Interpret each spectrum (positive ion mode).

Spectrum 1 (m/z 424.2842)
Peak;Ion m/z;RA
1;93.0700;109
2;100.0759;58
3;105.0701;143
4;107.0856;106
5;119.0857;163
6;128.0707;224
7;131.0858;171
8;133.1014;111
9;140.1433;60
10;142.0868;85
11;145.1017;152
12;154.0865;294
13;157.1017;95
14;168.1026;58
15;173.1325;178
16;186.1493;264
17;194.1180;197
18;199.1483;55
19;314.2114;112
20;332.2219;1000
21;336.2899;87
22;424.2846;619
Main product ions: 332.2219 C20H30NO3+, 186.1493 C10H20NO2+, 154.0865 C8H12NO2+, 128.0707 C6H10NO2+. Ion formula C27H38NO3+; adduct and structure open. Observed at 238 s.

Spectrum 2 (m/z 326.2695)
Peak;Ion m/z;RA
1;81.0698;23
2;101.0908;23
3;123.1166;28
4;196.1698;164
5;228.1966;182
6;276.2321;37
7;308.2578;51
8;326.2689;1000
Peaks explained: 228.1966 C13H26NO2+, 196.1698 C12H22NO+. Ion formula C19H36NO3+; adduct and structure open. Observed at 238 s.
Ranked candidates for C19H35NO3 [M+H]+: COC(=O)C1CN(C(=O)CC(C)(C)C)CCC1CCC(C)(C)C (0.12) | none of these (0.88)

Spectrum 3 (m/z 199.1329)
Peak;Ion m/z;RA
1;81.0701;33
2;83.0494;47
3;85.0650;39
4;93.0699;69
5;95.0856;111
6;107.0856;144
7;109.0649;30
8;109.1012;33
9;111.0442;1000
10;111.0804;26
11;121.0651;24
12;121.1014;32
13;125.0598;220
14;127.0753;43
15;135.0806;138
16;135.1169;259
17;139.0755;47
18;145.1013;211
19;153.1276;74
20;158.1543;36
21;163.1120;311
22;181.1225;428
Main product ions: 181.1225 C11H17O2+, 163.1120 C11H15O+, 135.1169 C10H15+, 111.0442 C6H7O2+. C11H19O3+; most likely C11H18O3 as [M+H]+. No structure assigned. Observed at 240 s.

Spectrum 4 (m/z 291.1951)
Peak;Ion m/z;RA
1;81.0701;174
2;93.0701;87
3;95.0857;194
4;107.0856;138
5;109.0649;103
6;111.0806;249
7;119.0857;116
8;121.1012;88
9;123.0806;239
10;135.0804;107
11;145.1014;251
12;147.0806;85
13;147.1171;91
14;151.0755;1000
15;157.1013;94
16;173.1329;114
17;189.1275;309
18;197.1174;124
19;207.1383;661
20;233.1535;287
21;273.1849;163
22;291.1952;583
Peaks explained: 233.1535 C15H21O2+, 207.1383 C13H19O2+, 189.1275 C13H17O+, 151.0755 C9H11O2+, 145.1014 C11H13+, 111.0806 C7H11O+. Ion formula C18H27O3+; adduct and structure open. Observed at 241 s.

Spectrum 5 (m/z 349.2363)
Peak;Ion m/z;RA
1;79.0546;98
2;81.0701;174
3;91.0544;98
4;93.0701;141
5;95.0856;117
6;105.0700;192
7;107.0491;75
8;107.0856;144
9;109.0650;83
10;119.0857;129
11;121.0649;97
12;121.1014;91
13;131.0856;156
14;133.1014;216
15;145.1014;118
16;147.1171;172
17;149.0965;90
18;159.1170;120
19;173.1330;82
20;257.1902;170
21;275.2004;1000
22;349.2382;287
Fragment formulas: 275.2004 C18H27O2+, 133.1014 C10H13+, 105.0700 C8H9+. Ion formula C21H33O4+; adduct and structure open. Observed at 242 s.
Ranked candidates for C21H34O5 [M+H-H2O]+: CCC=CCC1C(=O)C=CC1CCCCCCCC(=O)OCC(O)CO (0.38) | none of these (0.62)

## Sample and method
Source: Zea mays, Bacillus subtilis
Mass spectrometer: Q-Exactive
Preparation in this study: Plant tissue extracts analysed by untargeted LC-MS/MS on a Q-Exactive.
Sample: material: sprout; time: time point T4
Dataset: Corn Time Laps II
